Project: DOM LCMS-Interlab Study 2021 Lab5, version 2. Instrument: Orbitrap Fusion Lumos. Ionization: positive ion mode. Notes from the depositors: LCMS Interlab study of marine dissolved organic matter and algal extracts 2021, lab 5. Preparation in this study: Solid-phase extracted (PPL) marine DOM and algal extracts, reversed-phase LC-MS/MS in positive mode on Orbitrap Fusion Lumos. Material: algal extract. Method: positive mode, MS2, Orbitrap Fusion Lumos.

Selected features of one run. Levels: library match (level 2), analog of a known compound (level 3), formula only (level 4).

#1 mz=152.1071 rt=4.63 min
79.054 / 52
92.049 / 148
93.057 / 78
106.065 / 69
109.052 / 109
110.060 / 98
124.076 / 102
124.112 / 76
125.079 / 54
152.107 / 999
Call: Ion formula C9H14NO+; adduct and structure open.
Fragment ions: 152.107 precursor; 124.112 C8H14N+ (CO lost); 124.076 C7H10NO+ (C2H4 lost); 110.060 C6H8NO+ (C3H6 lost); 109.052 C6H7NO+•; 106.065 C7H8N+ (C2H6O lost); 93.057 C6H7N+•; 92.049 C6H6N+ (C3H8O lost); 79.054 C6H7+ (C3H7NO lost)

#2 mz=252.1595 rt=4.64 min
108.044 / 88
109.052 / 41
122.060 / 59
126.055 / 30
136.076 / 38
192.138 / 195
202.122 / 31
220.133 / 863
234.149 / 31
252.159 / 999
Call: C14H22NO3+; most likely C14H21NO3 as [M+H]+. No structure assigned.
Fragment ions: 252.159 precursor; 220.133 C13H18NO2+ (CH4O lost); 192.138 C12H18NO+ (C2H4O2 lost); 136.076 C8H10NO+; 122.060 C7H8NO+; 108.044 C6H6NO+
Chance of each structure for C14H21NO3 [M+H]+: COC(=O)CCCCCCCc1ccc(O)cn1 (in silico) (10%); not listed (90%)

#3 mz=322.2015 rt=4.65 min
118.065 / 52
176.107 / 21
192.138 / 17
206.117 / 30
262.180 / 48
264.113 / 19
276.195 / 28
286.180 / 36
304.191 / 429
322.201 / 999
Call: C18H28NO4+; most likely C18H27NO4 as [M+H]+. No structure assigned.
Fragment ions: 322.201 precursor; 304.191 C18H26NO3+ (H2O lost); 286.180 C18H24NO2+ (2 H2O lost); 276.195 C17H26NO2+ (CH2O2 lost); 262.180 C16H24NO2+ (C2H4O2 lost); 206.117 C12H16NO2+; 192.138 C12H18NO+; 176.107 C11H14NO+; 118.065 C8H8N+
Chance of each structure for C18H27NO4 [M+H]+: 7-[5-[(E)-3-oxooct-1-enyl]-1,3-oxazol-4-yl]heptanoic acid, CCCCCC(=O)C=Cc1ocnc1CCCCCCC(=O)O (26%); not listed (74%)

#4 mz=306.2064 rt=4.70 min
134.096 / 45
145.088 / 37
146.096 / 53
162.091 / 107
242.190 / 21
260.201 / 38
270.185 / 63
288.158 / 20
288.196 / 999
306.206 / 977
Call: Ion formula C18H28NO3+; adduct and structure open.
Fragment ions: 306.206 precursor; 288.196 C18H26NO2+ (H2O lost); 270.185 C18H24NO+ (2 H2O lost); 162.091 C10H12NO+; 146.096 C10H12N+; 134.096 C9H12N+

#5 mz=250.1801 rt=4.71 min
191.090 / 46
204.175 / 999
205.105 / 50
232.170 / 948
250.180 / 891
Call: C15H24NO2+; most likely C15H23NO2 as [M+H]+. No structure assigned.
Fragment ions: 250.180 precursor; 232.170 C15H22NO+ (H2O lost); 204.175 C14H22N+ (CH2O2 lost)
Chance of each structure for C15H23NO2 [M+H]+: 10-pyridin-3-yldecanoic acid, O=C(O)CCCCCCCCCc1cccnc1 (8%); 10-pyridin-2-yldecanoic acid, O=C(O)CCCCCCCCCc1ccccn1 (4%); not listed (88%)

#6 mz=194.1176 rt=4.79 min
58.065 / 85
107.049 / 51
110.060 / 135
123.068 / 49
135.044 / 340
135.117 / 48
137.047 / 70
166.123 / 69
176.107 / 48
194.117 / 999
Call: C11H16NO2+; most likely C11H15NO2 as [M+H]+. No structure assigned.
Fragment ions: 194.117 precursor; 176.107 C11H14NO+ (H2O lost); 166.123 C10H16NO+ (CO lost); 135.117 C10H15+ (CHNO2 lost); 135.044 C8H7O2+ (C3H9N lost); 123.068 C7H9NO+•; 110.060 C6H8NO+ (C5H8O lost); 107.049 C7H7O+ (C4H9NO lost); 58.065 C3H8N+

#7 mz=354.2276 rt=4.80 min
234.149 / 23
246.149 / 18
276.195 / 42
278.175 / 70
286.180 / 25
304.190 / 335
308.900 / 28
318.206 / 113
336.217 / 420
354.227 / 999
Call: C19H32NO5+; most likely C19H31NO5 as [M+H]+. No structure assigned.
Fragment ions: 354.227 precursor; 336.217 C19H30NO4+ (H2O lost); 318.206 C19H28NO3+ (2 H2O lost); 304.190 C18H26NO3+ (CH6O2 lost); 286.180 C18H24NO2+ (CH8O3 lost); 278.175 C16H24NO3+ (C3H8O2 lost); 276.195 C17H26NO2+ (C2H6O3 lost); 234.149 C14H20NO2+

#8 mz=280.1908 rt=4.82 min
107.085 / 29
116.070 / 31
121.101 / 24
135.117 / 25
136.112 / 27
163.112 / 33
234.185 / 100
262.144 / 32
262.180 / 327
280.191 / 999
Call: Ion formula C16H26NO3+; adduct and structure open.
Fragment ions: 280.191 precursor; 262.180 C16H24NO2+ (H2O lost); 234.185 C15H24NO+ (CH2O2 lost); 163.112 C11H15O+; 136.112 C9H14N+; 135.117 C10H15+; 121.101 C9H13+; 116.070 C5H10NO2+; 107.085 C8H11+

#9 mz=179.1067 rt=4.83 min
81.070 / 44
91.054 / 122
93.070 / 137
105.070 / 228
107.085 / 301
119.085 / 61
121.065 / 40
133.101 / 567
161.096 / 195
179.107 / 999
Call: Ion formula C11H15O2+; adduct and structure open.
Fragment ions: 179.107 precursor; 161.096 C11H13O+ (H2O lost); 133.101 C10H13+ (CH2O2 lost); 121.065 C8H9O+ (C3H6O lost); 119.085 C9H11+ (C2H4O2 lost); 107.085 C8H11+ (C3H4O2 lost); 105.070 C8H9+ (C3H6O2 lost); 93.070 C7H9+ (C4H6O2 lost); 91.054 C7H7+ (C4H8O2 lost); 81.070 C6H9+ (C5H6O2 lost)

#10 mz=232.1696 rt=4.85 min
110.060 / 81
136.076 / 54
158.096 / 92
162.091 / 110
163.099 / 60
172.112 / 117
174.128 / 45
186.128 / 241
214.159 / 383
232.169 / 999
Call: Ion formula C15H22NO+; adduct and structure open.
Fragment ions: 232.169 precursor; 214.159 C15H20N+ (H2O lost); 186.128 C13H16N+ (C2H6O lost); 174.128 C12H16N+ (C3H6O lost); 172.112 C12H14N+ (C3H8O lost); 163.099 C10H13NO+•; 162.091 C10H12NO+ (C5H10 lost); 158.096 C11H12N+ (C4H10O lost); 136.076 C8H10NO+ (C7H12 lost); 110.060 C6H8NO+

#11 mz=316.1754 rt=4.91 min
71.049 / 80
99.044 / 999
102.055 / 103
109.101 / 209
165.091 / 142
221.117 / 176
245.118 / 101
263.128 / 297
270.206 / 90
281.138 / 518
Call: C15H26NO6+; most likely C15H22O6 as [M+NH4]+. No structure assigned.
Fragment ions: 281.138 C15H21O5+ (H2O + NH3 lost); 263.128 C15H19O4+ (2 H2O + NH3 lost); 221.117 C13H17O3+ (C2H9NO3 lost); 165.091 C10H13O2+; 109.101 C8H13+; 99.044 C5H7O2+; 71.049 C4H7O+

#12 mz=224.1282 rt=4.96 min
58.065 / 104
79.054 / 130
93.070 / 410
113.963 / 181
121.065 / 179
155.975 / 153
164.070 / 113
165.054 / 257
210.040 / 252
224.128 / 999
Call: Ion formula C12H18NO3+; adduct and structure open.
Fragment ions: 224.128 precursor; 165.054 C9H9O3+ (C3H9N lost); 164.070 C9H10NO2+ (C3H8O lost); 121.065 C8H9O+; 93.070 C7H9+; 79.054 C6H7+; 58.065 C3H8N+

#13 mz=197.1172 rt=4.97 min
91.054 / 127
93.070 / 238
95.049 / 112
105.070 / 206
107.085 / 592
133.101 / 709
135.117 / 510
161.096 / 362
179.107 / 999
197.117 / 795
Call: Loliolide, C11H16O3, [M+H]+, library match (level 2). SMILES C1(C)(C)CC(O)CC2(C)OC(=O)C=C12. Class: Organoheterocyclic compounds / Benzofurans.
Fragment ions: 197.117 precursor; 179.107 C11H15O2+ (H2O lost); 161.096 C11H13O+ (2 H2O lost); 135.117 C10H15+ (CH2O3 lost); 133.101 C10H13+ (CH2O2 + H2O lost); 107.085 C8H11+ (C3H6O3 lost); 105.070 C8H9+ (C3H8O3 lost); 95.049 C6H7O+; 93.070 C7H9+; 91.054 C7H7+

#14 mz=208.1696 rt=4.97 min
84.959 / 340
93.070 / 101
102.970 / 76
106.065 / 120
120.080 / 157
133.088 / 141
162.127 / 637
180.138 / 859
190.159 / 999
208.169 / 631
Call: C13H22NO+; most likely C13H21NO as [M+H]+. No structure assigned.
Fragment ions: 208.169 precursor; 190.159 C13H20N+ (H2O lost); 180.138 C11H18NO+ (C2H4 lost); 162.127 C11H16N+ (C2H6O lost); 120.080 C8H10N+ (C5H12O lost); 106.065 C7H8N+; 93.070 C7H9+

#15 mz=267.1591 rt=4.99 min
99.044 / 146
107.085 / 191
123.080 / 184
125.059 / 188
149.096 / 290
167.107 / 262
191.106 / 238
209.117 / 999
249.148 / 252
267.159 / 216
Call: Ion formula C15H23O4+; adduct and structure open.
Fragment ions: 267.159 precursor; 249.148 C15H21O3+ (H2O lost); 209.117 C12H17O3+ (C3H6O lost); 191.106 C12H15O2+ (C3H8O2 lost); 167.107 C10H15O2+; 149.096 C10H13O+; 125.059 C7H9O2+; 123.080 C8H11O+; 107.085 C8H11+; 99.044 C5H7O2+

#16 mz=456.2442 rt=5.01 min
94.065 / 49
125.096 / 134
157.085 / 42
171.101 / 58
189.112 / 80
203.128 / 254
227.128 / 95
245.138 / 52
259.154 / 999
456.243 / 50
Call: C19H38NO11+; most likely C19H34O11 as [M+NH4]+. No structure assigned. Likely class: Glycerolipids.
Fragment ions: 456.243 precursor; 259.154 C13H23O5+; 245.138 C12H21O5+; 227.128 C12H19O4+; 203.128 C10H19O4+; 189.112 C9H17O4+; 171.101 C9H15O3+; 157.085 C8H13O3+; 125.096 C8H13O+

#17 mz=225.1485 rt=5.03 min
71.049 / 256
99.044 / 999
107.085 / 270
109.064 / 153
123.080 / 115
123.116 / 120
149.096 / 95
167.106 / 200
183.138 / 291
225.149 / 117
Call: Ion formula C13H21O3+; adduct and structure open.
Fragment ions: 225.149 precursor; 183.138 C11H19O2+ (C2H2O lost); 167.106 C10H15O2+ (C3H6O lost); 149.096 C10H13O+ (C3H8O2 lost); 123.116 C9H15+; 123.080 C8H11O+; 109.064 C7H9O+; 107.085 C8H11+; 99.044 C5H7O2+; 71.049 C4H7O+

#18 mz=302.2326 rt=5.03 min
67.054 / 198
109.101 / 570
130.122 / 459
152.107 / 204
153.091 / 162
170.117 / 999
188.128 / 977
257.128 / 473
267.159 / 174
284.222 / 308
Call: C16H32NO4+; most likely C16H31NO4 as [M+H]+. No structure assigned.
Fragment ions: 284.222 C16H30NO3+ (H2O lost); 188.128 C9H18NO3+; 170.117 C9H16NO2+; 153.091 C9H13O2+; 152.107 C9H14NO+; 130.122 C7H16NO+; 109.101 C8H13+; 67.054 C5H7+

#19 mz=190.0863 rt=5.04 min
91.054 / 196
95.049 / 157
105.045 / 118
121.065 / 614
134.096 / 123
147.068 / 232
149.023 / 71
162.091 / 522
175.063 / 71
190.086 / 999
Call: Ion formula C11H12NO2+; adduct and structure open.
Fragment ions: 190.086 precursor; 175.063 C10H9NO2+•; 162.091 C10H12NO+ (CO lost); 147.068 C9H9NO+•; 134.096 C9H12N+ (C2O2 lost); 121.065 C8H9O+ (C3H3NO lost); 95.049 C6H7O+ (C5H5NO lost); 91.054 C7H7+ (C4H5NO2 lost)

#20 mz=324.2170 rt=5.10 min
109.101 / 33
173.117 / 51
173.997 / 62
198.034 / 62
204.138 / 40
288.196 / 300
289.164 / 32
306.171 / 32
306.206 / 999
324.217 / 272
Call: C18H30NO4+; most likely C18H29NO4 as [M+H]+. No structure assigned.
Fragment ions: 324.217 precursor; 306.206 C18H28NO3+ (H2O lost); 288.196 C18H26NO2+ (2 H2O lost); 173.117 C9H17O3+

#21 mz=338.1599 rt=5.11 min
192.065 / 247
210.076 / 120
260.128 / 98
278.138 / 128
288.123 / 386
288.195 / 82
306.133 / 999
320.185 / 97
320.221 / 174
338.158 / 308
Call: C17H24NO6+; most likely C17H23NO6 as [M+H]+. No structure assigned.
Fragment ions: 338.158 precursor; 306.133 C16H20NO5+ (CH4O lost); 288.123 C16H18NO4+ (CH6O2 lost); 278.138 C15H20NO4+ (C2H4O2 lost); 260.128 C15H18NO3+ (C2H6O3 lost); 210.076 C10H12NO4+; 192.065 C10H10NO3+

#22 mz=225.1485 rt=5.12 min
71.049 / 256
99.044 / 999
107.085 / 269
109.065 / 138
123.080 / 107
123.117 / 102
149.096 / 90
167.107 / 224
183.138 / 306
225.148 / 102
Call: Ion formula C13H21O3+; adduct and structure open.
Fragment ions: 225.148 precursor; 183.138 C11H19O2+ (C2H2O lost); 167.107 C10H15O2+ (C3H6O lost); 149.096 C10H13O+ (C3H8O2 lost); 123.117 C9H15+; 123.080 C8H11O+; 109.065 C7H9O+; 107.085 C8H11+; 99.044 C5H7O2+; 71.049 C4H7O+

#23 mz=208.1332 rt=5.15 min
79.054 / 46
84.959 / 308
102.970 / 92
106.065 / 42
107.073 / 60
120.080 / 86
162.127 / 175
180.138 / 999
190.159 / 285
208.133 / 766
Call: Ion formula C12H18NO2+; adduct and structure open. Likely class: Pyridines and derivatives.
Fragment ions: 208.133 precursor; 180.138 C11H18NO+ (CO lost); 162.127 C11H16N+ (CH2O2 lost); 120.080 C8H10N+ (C4H8O2 lost); 106.065 C7H8N+; 79.054 C6H7+

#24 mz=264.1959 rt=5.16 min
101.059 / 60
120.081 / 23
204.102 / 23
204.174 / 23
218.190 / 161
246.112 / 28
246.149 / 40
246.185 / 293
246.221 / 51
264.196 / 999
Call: C16H26NO2+; most likely C16H25NO2 as [M+H]+. No structure assigned.
Fragment ions: 264.196 precursor; 246.185 C16H24NO+ (H2O lost); 218.190 C15H24N+ (CH2O2 lost); 204.174 C14H22N+ (C2H4O2 lost); 120.081 C8H10N+; 101.059 C5H9O2+

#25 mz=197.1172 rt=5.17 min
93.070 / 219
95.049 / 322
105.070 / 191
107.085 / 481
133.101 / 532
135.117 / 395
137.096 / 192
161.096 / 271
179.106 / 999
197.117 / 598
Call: Neutral formula C11H16O3 ([M+H]+); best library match Loliolide, SMILES CC1(C)CC(O)CC2(C)OC(=O)C=C12. No standard was run, so an isomer is possible. Class: Benzofurans.
Fragment ions: 197.117 precursor; 179.106 C11H15O2+ (H2O lost); 161.096 C11H13O+ (2 H2O lost); 137.096 C9H13O+ (C2H4O2 lost); 135.117 C10H15+ (CH2O3 lost); 133.101 C10H13+ (CH2O2 + H2O lost); 107.085 C8H11+ (C3H6O3 lost); 105.070 C8H9+ (C3H8O3 lost); 95.049 C6H7O+; 93.070 C7H9+

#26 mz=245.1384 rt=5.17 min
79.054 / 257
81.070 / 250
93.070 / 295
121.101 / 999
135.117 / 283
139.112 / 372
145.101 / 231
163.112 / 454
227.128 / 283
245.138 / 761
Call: C12H21O5+; most likely C12H20O5 as [M+H]+. No structure assigned.
Fragment ions: 245.138 precursor; 227.128 C12H19O4+ (H2O lost); 163.112 C11H15O+ (CH6O4 lost); 145.101 C11H13+; 139.112 C9H15O+; 135.117 C10H15+; 121.101 C9H13+; 93.070 C7H9+; 81.070 C6H9+; 79.054 C6H7+
Chance of each structure for C12H20O5 [M+H]+: Pandangolide 1a, CC1CCCCCC(O)C(=O)C(O)CC(=O)O1 (5%); 6-[5-(carboxymethyl)oxolan-2-yl]hexanoic acid, O=C(O)CCCCCC1CCC(CC(=O)O)O1 (5%); O=C(O)CCCCCCCC1OC(=O)CC1O (3%); not listed (87%)

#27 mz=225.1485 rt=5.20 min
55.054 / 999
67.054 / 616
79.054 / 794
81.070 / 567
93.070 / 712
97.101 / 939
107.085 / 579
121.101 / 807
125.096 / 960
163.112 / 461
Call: Ion formula C13H21O3+; adduct and structure open.
Fragment ions: 163.112 C11H15O+ (C2H6O2 lost); 125.096 C8H13O+; 121.101 C9H13+; 107.085 C8H11+; 97.101 C7H13+; 93.070 C7H9+; 81.070 C6H9+; 79.054 C6H7+; 67.054 C5H7+; 55.054 C4H7+

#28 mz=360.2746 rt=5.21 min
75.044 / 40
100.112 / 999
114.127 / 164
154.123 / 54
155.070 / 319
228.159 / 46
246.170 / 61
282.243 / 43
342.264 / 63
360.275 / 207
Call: C19H38NO5+; most likely C19H37NO5 as [M+H]+. No structure assigned.
Fragment ions: 360.275 precursor; 282.243 C17H32NO2+ (C2H6O3 lost); 246.170 C12H24NO4+; 228.159 C12H22NO3+; 155.070 C8H11O3+; 154.123 C9H16NO+; 114.127 C7H16N+; 100.112 C6H14N+

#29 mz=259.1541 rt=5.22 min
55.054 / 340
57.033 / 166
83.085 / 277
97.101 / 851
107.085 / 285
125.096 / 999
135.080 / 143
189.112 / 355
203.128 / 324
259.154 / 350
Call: Ion formula C13H23O5+; adduct and structure open. Likely class: Fatty Acyls.
Fragment ions: 259.154 precursor; 203.128 C10H19O4+ (C3H4O lost); 189.112 C9H17O4+ (C4H6O lost); 135.080 C9H11O+; 125.096 C8H13O+; 107.085 C8H11+; 97.101 C7H13+; 83.085 C6H11+; 57.033 C3H5O+; 55.054 C4H7+

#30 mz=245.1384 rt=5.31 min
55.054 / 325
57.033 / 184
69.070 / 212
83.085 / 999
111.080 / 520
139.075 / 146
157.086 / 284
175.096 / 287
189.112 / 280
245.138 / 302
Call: C12H21O5+; most likely C12H20O5 as [M+H]+. No structure assigned.
Fragment ions: 245.138 precursor; 189.112 C9H17O4+ (C3H4O lost); 175.096 C8H15O4+ (C4H6O lost); 157.086 C8H13O3+ (C4H8O2 lost); 139.075 C8H11O2+; 111.080 C7H11O+; 83.085 C6H11+; 69.070 C5H9+; 57.033 C3H5O+; 55.054 C4H7+
